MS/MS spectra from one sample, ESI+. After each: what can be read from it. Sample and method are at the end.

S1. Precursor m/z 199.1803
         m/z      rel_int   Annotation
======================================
     55.0549           23
     72.0449           50    C3H6NO+
     74.0969          999    C4H12N+
     83.0860           60     C6H11+
    100.0760          305 C5H10NO+ (loss of C6H13N)
    117.1019           21
    143.0852           20
    199.1803          257 C11H23N2O+ precursor
Annotation: Likely formula C11H22N2O ([M+H]+, ion C11H23N2O+). Retention time: 5.6 min.
Candidates for C11H22N2O [M+H]+, with the chance of each: 3-cyclohexyl-1,1-diethylurea, CCN(CC)C(=O)NC1CCCCC1, p=0.20; not listed, p=0.80

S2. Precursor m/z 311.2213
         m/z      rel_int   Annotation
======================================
     55.0185           74     C3H3O+
     55.0549           81      C4H7+
     57.0705           92      C4H9+
     83.0860           60     C6H11+
     85.1016          125     C6H13+
    111.0443           68    C6H7O2+
    125.0961          247    C8H13O+
    153.0908          282   C9H13O2+
    155.1066           75   C9H15O2+
    181.1221          161  C11H17O2+
    195.1377          163  C12H19O2+
    237.2210          120 C16H29O+ (loss of C2H2O3)
    265.2158          989 C17H29O2+ (loss of CH2O2)
    293.2106          999 C18H29O3+ (loss of H2O)
Annotation: The ion is C18H31O4+. Retention time: 5.3 min.

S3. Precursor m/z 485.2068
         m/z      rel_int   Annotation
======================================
    141.0698          232     C11H9+
    143.0855          172    C11H11+
    155.0855          181    C12H11+
    169.1012          177    C13H13+
    179.0854          150    C14H11+
    181.1010          260    C14H13+
    183.1168          403    C14H15+
    197.1324          133    C15H17+
    207.1167          827    C16H15+
    225.1271          999   C16H17O+
    241.0606          252 C13H9N2O3+
    243.1377          255  C16H19O2+
    431.1750          118 C29H23N2O2+ (loss of 3 H2O)
    449.1857          197 C29H25N2O3+ (loss of 2 H2O)
Annotation: Best ion formula, uncertain: C29H29N2O5+. Retention time: 5.3 min.

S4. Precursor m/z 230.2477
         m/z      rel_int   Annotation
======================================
     57.0705          999      C4H9+
     69.0703           63      C5H9+
     71.0861          712     C5H11+
     85.1017          391     C6H13+
    225.0408           68
    230.2481          604 C14H32NO+ precursor
Annotation: The ion is C14H32NO+. Retention time: 5.0 min.

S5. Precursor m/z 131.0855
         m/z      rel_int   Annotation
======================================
     91.0546          593 C7H7+ (loss of C3H4)
    103.0545           94 C8H7+ (loss of C2H4)
    116.0621           65     C9H8+•
    125.9612           55
    127.0685           24
    129.0700           84
    131.0856          999 C10H11+ precursor
Annotation: The ion is C10H11+. Retention time: 5.3 min.

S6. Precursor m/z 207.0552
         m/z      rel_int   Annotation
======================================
    123.0442          123
    137.0598           26
    165.1129           21
    179.0602          999 C12H7N2+ (loss of CO)
    197.0707          211
    207.0548          189 C13H7N2O+ precursor
Annotation: phenazine-1-carboxylic acid, O=C(O)c1cccc2nc3ccccc3nc12; C13H8N2O2, [M+H-H2O]+. No standard was run. Retention time: 5.0 min.
Candidates for C13H8N2O2 [M+H-H2O]+, with the chance of each: phenazine-1-carboxylic acid, O=C(O)c1cccc2nc3ccccc3nc12, p=0.96; not listed, p=0.04

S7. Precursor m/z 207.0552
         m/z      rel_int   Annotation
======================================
    179.0602          999 C12H7N2+ (loss of CO)
    197.0706          215
    207.0546          176 C13H7N2O+ precursor
Annotation: phenazine-1-carboxylic acid, O=C(O)c1cccc2nc3ccccc3nc12; C13H8N2O2, [M+H-H2O]+. No standard was run. Retention time: 5.0 min.
Candidates for C13H8N2O2 [M+H-H2O]+, with the chance of each: phenazine-1-carboxylic acid, O=C(O)c1cccc2nc3ccccc3nc12, p=0.96; not listed, p=0.04

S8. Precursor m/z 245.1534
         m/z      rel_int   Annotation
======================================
     69.0704          302      C5H9+
     73.0653           59     C4H9O+
     97.0651           54     C6H9O+
    117.0700          211      C9H9+
    129.0699           30
    131.0855          323    C10H11+
    143.0854          999    C11H11+
    145.1010          159    C11H13+
    167.0854           28
    181.1009           29
    183.1169           29
    209.1322          159 C16H17+ (loss of 2 H2O)
    227.1429           98 C16H19O+ (loss of H2O)
    245.1534          117 C16H21O2+ precursor
Annotation: The ion is C16H21O2+. Retention time: 5.3 min.

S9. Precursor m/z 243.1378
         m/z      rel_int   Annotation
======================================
     81.0704           73      C6H9+
    129.0699          154     C10H9+
    141.0698          352     C11H9+
    143.0855          271    C11H11+
    155.0854          337 C12H11+ (loss of C4H8O2)
    165.0698           84 C13H9+ (loss of C3H10O2)
    169.1010          300 C13H13+ (loss of C3H6O2)
    179.0854          117 C14H11+ (loss of C2H8O2)
    181.1011          159 C14H13+ (loss of C2H6O2)
    183.1167          999 C14H15+ (loss of C2H4O2)
    197.1322          173 C15H17+ (loss of CH2O2)
    207.1166          283 C16H15+ (loss of 2 H2O)
    225.1272          310 C16H17O+ (loss of H2O)
    243.1377           96 C16H19O2+ precursor
Annotation: The ion is C16H19O2+. Retention time: 5.3 min.

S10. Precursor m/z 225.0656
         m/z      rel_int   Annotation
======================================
    169.1011           12
    179.0601          170 C12H7N2+ (loss of CH2O2)
    197.0712           19 C12H9N2O+ (loss of CO)
    207.0550          425 C13H7N2O+ (loss of H2O)
    207.1148           14
    225.0655          999 C13H9N2O2+ precursor
Annotation: The ion is C13H9N2O2+. Class: Diazanaphthalenes. Retention time: 5.5 min.

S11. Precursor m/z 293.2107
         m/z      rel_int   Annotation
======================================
     55.0185          299     C3H3O+
     55.0549          281      C4H7+
     57.0705          251      C4H9+
     69.0705          160      C5H9+
     79.0548          160      C6H7+
     81.0703          163      C6H9+
     85.1016          294     C6H13+
    111.0442          184    C6H7O2+
    125.0961          430    C8H13O+
    153.0909          477   C9H13O2+
    181.1221          209  C11H17O2+
    195.1377          263 C12H19O2+ (loss of C6H10O)
    265.2158          999 C17H29O2+ (loss of CO)
    293.2110          206 C18H29O3+ precursor
Annotation: The ion is C18H29O3+. Retention time: 5.4 min.

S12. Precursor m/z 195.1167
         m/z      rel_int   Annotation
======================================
     57.0704           20      C4H9+
     95.0496           24
    107.0856           20 C8H11+ (loss of C7H4)
    117.0699           59 C9H9+ (loss of C6H6)
    141.0700           21 C11H9+ (loss of C4H6)
    153.0699          155 C12H9+ (loss of C3H6)
    165.0699          197 C13H9+ (loss of C2H6)
    166.0780          151   C13H10+•
    167.0854          393 C13H11+ (loss of C2H4)
    178.0771           26
    179.0848           26 C14H11+ (loss of CH4)
    180.0933          312   C14H12+•
    193.1015           47
    195.1169          999 C15H15+ precursor
Annotation: The ion is C15H15+. Retention time: 5.4 min.

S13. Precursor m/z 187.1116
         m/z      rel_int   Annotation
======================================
     55.9351          438
     57.0342          302     C3H5O+
     71.0497          456     C4H7O+
     88.0220          381
     91.0545          320 C7H7+ (loss of C6H8O)
    117.0700          839 C9H9+ (loss of C4H6O)
    129.0699          634 C10H9+ (loss of C3H6O)
    131.0855          702 C10H11+ (loss of C3H4O)
    141.0698          666 C11H9+ (loss of C2H6O)
    143.0854          999 C11H11+ (loss of C2H4O)
    157.1011          262 C12H13+ (loss of CH2O)
    169.1008          851 C13H13+ (loss of H2O)
    181.9504          240
    187.1110          922 C13H15O+ precursor
Annotation: The ion is C13H15O+. Retention time: 5.0 min.

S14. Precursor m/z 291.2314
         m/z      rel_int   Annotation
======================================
     55.0550           44      C4H7+
     57.0704           23
    123.0441          358    C7H7O2+
    137.0597          142    C8H9O2+
    207.1377          999 C13H19O2+ (loss of C6H12)
    291.2316          153 C19H31O2+ precursor
Annotation: The ion is C19H31O2+. Retention time: 5.4 min.

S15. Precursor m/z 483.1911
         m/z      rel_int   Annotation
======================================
    179.0602           41   C12H7N2+
    197.0707           52  C12H9N2O+
    223.0500          405 C13H7N2O2+
    241.0604          999 C13H9N2O3+
    249.0654          132 C15H9N2O2+
    267.0760           63 C15H11N2O3+
    295.0707           20
    465.1818           31
Annotation: Best ion formula, uncertain: C29H27N2O5+. This ion alone may not settle the call. Retention time: 5.4 min.

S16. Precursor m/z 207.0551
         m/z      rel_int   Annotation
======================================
    115.9645           41
    133.9745           21
    165.1134           22
    179.0602          999 C12H7N2+ (loss of CO)
    197.0706          206
    207.0552          188 C13H7N2O+ precursor
Annotation: phenazine-1-carboxylic acid, O=C(O)c1cccc2nc3ccccc3nc12; C13H8N2O2, [M+H-H2O]+. No standard was run. Retention time: 5.5 min.
Candidates for C13H8N2O2 [M+H-H2O]+, with the chance of each: phenazine-1-carboxylic acid, O=C(O)c1cccc2nc3ccccc3nc12, p=0.96; not listed, p=0.04

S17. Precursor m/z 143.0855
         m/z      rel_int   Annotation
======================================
     85.0762           32
     86.0967           25
     87.1002           29
    100.1122           27
    114.1153          108
    115.0542           82 C9H7+ (loss of C2H4)
    118.9676           20
    128.0621          999    C10H8+•
    141.0696           45
    143.0854          664 C11H11+ precursor
Annotation: The ion is C11H11+. Retention time: 5.4 min.

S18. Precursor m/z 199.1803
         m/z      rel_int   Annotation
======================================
     55.0548           23
     72.0448           72    C3H6NO+
     74.0969          999    C4H12N+
     83.0860           62     C6H11+
    100.0759          311 C5H10NO+ (loss of C6H13N)
    117.1022           30
    129.0700           23
    143.0853           23
    199.1803          240 C11H23N2O+ precursor
Annotation: Likely formula C11H22N2O ([M+H]+, ion C11H23N2O+). Retention time: 5.1 min.
Candidates for C11H22N2O [M+H]+, with the chance of each: 3-cyclohexyl-1,1-diethylurea, CCN(CC)C(=O)NC1CCCCC1, p=0.20; not listed, p=0.80

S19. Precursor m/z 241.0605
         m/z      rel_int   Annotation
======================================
    166.0776           17
    167.0605           11
    179.0600           52 C12H7N2+ (loss of CH2O3)
    179.0854            9
    181.1009          130
    195.0556           17 C12H7N2O+ (loss of CH2O2)
    195.1173           22
    218.8846           10
    223.0500          421 C13H7N2O2+ (loss of H2O)
    241.0603          999 C13H9N2O3+ precursor
Annotation: Likely formula C13H8N2O3 ([M+H]+, ion C13H9N2O3+). Retention time: 5.6 min.
Candidates for C13H8N2O3 [M+H]+, with the chance of each: 2-Hydroxyphenanzine-1-Carboxylic acid, O=C(O)c1c2[nH]c3ccccc3nc-2ccc1=O, p=0.10; 6-hydroxyphenazine-1-carboxylic acid, O=C(O)c1cccc2nc3c(O)cccc3nc12, p=0.10; 1,4-DPCA, O=C(O)c1c[nH]c2c(ccc3cccnc32)c1=O, p=0.07; not listed, p=0.73

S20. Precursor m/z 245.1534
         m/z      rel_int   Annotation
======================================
     69.0705          273      C5H9+
     70.0657           59
     71.0497           30
     73.0653           61     C4H9O+
     97.0651           48     C6H9O+
    120.0809           92
    131.0855          153    C10H11+
    143.0854          999    C11H11+
    145.1012          110    C11H13+
    167.0850           27
    181.1008           26
    209.1322          144 C16H17+ (loss of 2 H2O)
    227.1431           98 C16H19O+ (loss of H2O)
    245.1537          109 C16H21O2+ precursor
Annotation: The ion is C16H21O2+. Retention time: 5.5 min.

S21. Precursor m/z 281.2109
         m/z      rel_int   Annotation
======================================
     57.0705          273      C4H9+
     69.0705          186      C5H9+
     83.0859          180     C6H11+
     85.1016          409     C6H13+
    113.0962          188    C7H13O+
    123.0441          449    C7H7O2+
    127.0390          177    C6H7O3+
    137.0596          550    C8H9O2+
    179.1065          175  C11H15O2+
    193.1222          668 C12H17O2+ (loss of C5H12O)
    197.1170          291 C11H17O3+ (loss of C6H12)
    207.1378          999 C13H19O2+ (loss of C4H10O)
    263.2005          177 C17H27O2+ (loss of H2O)
    281.2106          295 C17H29O3+ precursor
Annotation: The ion is C17H29O3+. Retention time: 5.4 min.

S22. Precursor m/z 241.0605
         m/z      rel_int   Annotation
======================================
    141.0699           13
    153.0692            9
    166.0774           21
    167.0602           17
    167.0855           10
    179.0599           52 C12H7N2+ (loss of CH2O3)
    179.0857           11
    181.1010          191
    195.0549           18 C12H7N2O+ (loss of CH2O2)
    195.1169           25
    223.0500          430 C13H7N2O2+ (loss of H2O)
    241.0604          999 C13H9N2O3+ precursor
Annotation: Likely formula C13H8N2O3 ([M+H]+, ion C13H9N2O3+). Retention time: 5.5 min.
Candidates for C13H8N2O3 [M+H]+, with the chance of each: 2-Hydroxyphenanzine-1-Carboxylic acid, O=C(O)c1c2[nH]c3ccccc3nc-2ccc1=O, p=0.10; 6-hydroxyphenazine-1-carboxylic acid, O=C(O)c1cccc2nc3c(O)cccc3nc12, p=0.10; 1,4-DPCA, O=C(O)c1c[nH]c2c(ccc3cccnc32)c1=O, p=0.07; not listed, p=0.73

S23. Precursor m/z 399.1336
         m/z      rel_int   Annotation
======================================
    119.0856          840     C9H11+
    131.0491           48     C9H7O+
    218.9409           54
    235.0489           77
    249.0656          283 C15H9N2O2+
    265.0602           43 C15H9N2O3+
    267.0753          118
    307.1223          136
    319.1223           90
    335.1183          111 C23H15N2O+ (loss of CH2O2 + H2O)
    337.1342          109 C23H17N2O+ (loss of CH2O3)
    348.0885           85
    363.1122          999 C24H15N2O2+ (loss of 2 H2O)
    381.1231          223 C24H17N2O3+ (loss of H2O)
Annotation: Likely formula C24H18N2O4 ([M+H]+, ion C24H19N2O4+). Retention time: 5.4 min.

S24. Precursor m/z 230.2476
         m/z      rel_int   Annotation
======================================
     53.0026           48
     57.0705          999      C4H9+
     71.0861          672     C5H11+
     85.1016          427     C6H13+
     93.9381           48
     94.8895           48
    188.0157           58
    219.9143          163
    230.2476          638 C14H32NO+ precursor
Annotation: The ion is C14H32NO+. Retention time: 5.1 min.

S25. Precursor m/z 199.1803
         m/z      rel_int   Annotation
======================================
     55.0548           26
     69.0705           22
     72.0449           69    C3H6NO+
     74.0969          999    C4H12N+
     83.0860           69     C6H11+
    100.0760          285 C5H10NO+ (loss of C6H13N)
    117.1023           24
    129.0698           30
    157.0646           21
    199.1802          232 C11H23N2O+ precursor
Annotation: Likely formula C11H22N2O ([M+H]+, ion C11H23N2O+). Retention time: 5.2 min.
Candidates for C11H22N2O [M+H]+, with the chance of each: 3-cyclohexyl-1,1-diethylurea, CCN(CC)C(=O)NC1CCCCC1, p=0.20; not listed, p=0.80

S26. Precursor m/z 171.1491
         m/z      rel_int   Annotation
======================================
     55.0549           78      C4H7+
     72.0449          852 C3H6NO+ (loss of C6H13N)
     83.0860          243 C6H11+ (loss of C3H8N2O)
     89.0713          999 C3H9N2O+ (loss of C6H10)
    113.1074           28
    129.0699           32
    142.1464           44
    171.1490          866 C9H19N2O+ precursor
Annotation: Likely formula C9H18N2O ([M+H]+, ion C9H19N2O+). Retention time: 5.0 min.
Candidates for C9H18N2O [M+H]+, with the chance of each: 3-Cyclohexyl-1,1-dimethylurea, CN(C)C(=O)NC1CCCCC1, p=0.28; not listed, p=0.72

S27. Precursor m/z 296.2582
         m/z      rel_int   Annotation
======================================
     67.0548          573      C5H7+
     69.0704          206      C5H9+
     71.0861          258     C5H11+
     81.0704          921      C6H9+
     83.0860          195     C6H11+
     93.0702          180      C7H9+
     95.0859          999     C7H11+
     99.0808          234    C6H11O+
    107.0858          155     C8H11+
    109.1015          561     C8H13+
    111.0806          223    C7H11O+
    123.1172          266     C9H15+
    147.1168          156    C11H15+
    279.2315          419 C18H31O2+ (loss of NH3)
Annotation: The ion is C18H34NO2+. Retention time: 5.3 min.

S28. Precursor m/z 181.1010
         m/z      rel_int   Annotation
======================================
     91.0553           15
    134.9155           14
    141.0694           33 C11H9+ (loss of C3H4)
    153.0695           60 C12H9+ (loss of C2H4)
    165.0701           77 C13H9+ (loss of CH4)
    166.0776          356   C13H10+•
    179.0852           31
    181.1009          999 C14H13+ precursor
Annotation: The ion is C14H13+. Retention time: 5.1 min.

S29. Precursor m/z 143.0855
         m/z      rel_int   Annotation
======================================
     72.0814           23
     86.0968           29
     87.0668           20
     87.1001           37
    100.1125           29
    114.1153          133
    115.0540           35
    128.0621          999    C10H8+•
    141.0699           24
    143.0854          577 C11H11+ precursor
Annotation: The ion is C11H11+. Retention time: 5.2 min.

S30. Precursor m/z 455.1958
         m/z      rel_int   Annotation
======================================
    142.1232           53   C8H16NO+
    209.0702          269
    223.0862          999
    224.0944           78 C9H11FN5O+
    225.1020          122 C14H13N2O+
    235.0868           61 C15H11N2O+
    236.0942          130
    237.0657           94 C14H9N2O2+
    303.3249           55
    336.1256           57 C18H15FN5O+
    353.1257           61  C19H13N8+
    419.1811           58
    437.1854          220 C21H22FN8O2+ (loss of H2O)
    455.1957          348 C21H24FN8O3+ precursor
Annotation: Ion C21H24FN8O3+; neutral C21H23FN8O3, RDBE 14; structure open. Retention time: 5.1 min.

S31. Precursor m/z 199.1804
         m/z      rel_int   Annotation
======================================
     55.0547           30
     72.0450           56    C3H6NO+
     74.0969          999    C4H12N+
     83.0861           67     C6H11+
    100.0760          286 C5H10NO+ (loss of C6H13N)
    129.0695           21
    199.1803          243 C11H23N2O+ precursor
Annotation: Likely formula C11H22N2O ([M+H]+, ion C11H23N2O+). Retention time: 5.0 min.
Candidates for C11H22N2O [M+H]+, with the chance of each: 3-cyclohexyl-1,1-diethylurea, CCN(CC)C(=O)NC1CCCCC1, p=0.20; not listed, p=0.80

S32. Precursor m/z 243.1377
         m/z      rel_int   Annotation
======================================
     55.0548          135      C4H7+
     69.0703          144      C5H9+
    129.0698          245     C10H9+
    141.0697          677     C11H9+
    143.0855          525    C11H11+
    155.0853          554 C12H11+ (loss of C4H8O2)
    165.0696          137 C13H9+ (loss of C3H10O2)
    169.1009          516 C13H13+ (loss of C3H6O2)
    179.0854          156 C14H11+ (loss of C2H8O2)
    181.1010          246 C14H13+ (loss of C2H6O2)
    183.1167          999 C14H15+ (loss of C2H4O2)
    197.1324          196 C15H17+ (loss of CH2O2)
    207.1167          465 C16H15+ (loss of 2 H2O)
    225.1270          588 C16H17O+ (loss of H2O)
Annotation: The ion is C16H19O2+. Retention time: 5.6 min.
Candidates, with the chance of each: 6-[2-[(E)-3-hydroxybut-1-enyl]phenyl]hex-5-enoic acid, CC(O)C=Cc1ccccc1C=CCCCC(=O)O as [M+H-H2O]+, p=0.21; O=C1CCC2(O1)C1CCC2Cc2ccccc2C1 as [M+H]+, p=0.04; O=C(O)CCC1(O)C2CCC1Cc1ccccc1C2 as [M+H-H2O]+, p=0.03; not listed, p=0.72

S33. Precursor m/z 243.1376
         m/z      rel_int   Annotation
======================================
     55.0548          126      C4H7+
    129.0698          340     C10H9+
    141.0697          560     C11H9+
    143.0854          674    C11H11+
    155.0853          554 C12H11+ (loss of C4H8O2)
    165.0699          129 C13H9+ (loss of C3H10O2)
    169.1009          551 C13H13+ (loss of C3H6O2)
    179.0853          192 C14H11+ (loss of C2H8O2)
    181.1009          282 C14H13+ (loss of C2H6O2)
    183.1166          999 C14H15+ (loss of C2H4O2)
    197.1321          279 C15H17+ (loss of CH2O2)
    207.1166          536 C16H15+ (loss of 2 H2O)
    225.1271          579 C16H17O+ (loss of H2O)
    243.1376          190 C16H19O2+ precursor
Annotation: The ion is C16H19O2+. Retention time: 5.2 min.
Candidates, with the chance of each: 6-[2-[(E)-3-hydroxybut-1-enyl]phenyl]hex-5-enoic acid, CC(O)C=Cc1ccccc1C=CCCCC(=O)O as [M+H-H2O]+, p=0.21; O=C1CCC2(O1)C1CCC2Cc2ccccc2C1 as [M+H]+, p=0.04; O=C(O)CCC1(O)C2CCC1Cc1ccccc1C2 as [M+H-H2O]+, p=0.03; not listed, p=0.72

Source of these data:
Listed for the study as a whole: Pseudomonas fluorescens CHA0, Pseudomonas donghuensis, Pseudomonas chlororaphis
Instrument: Q Exactive HF
Preparation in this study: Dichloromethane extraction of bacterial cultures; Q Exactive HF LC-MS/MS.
Extract: dichloromethane
Study: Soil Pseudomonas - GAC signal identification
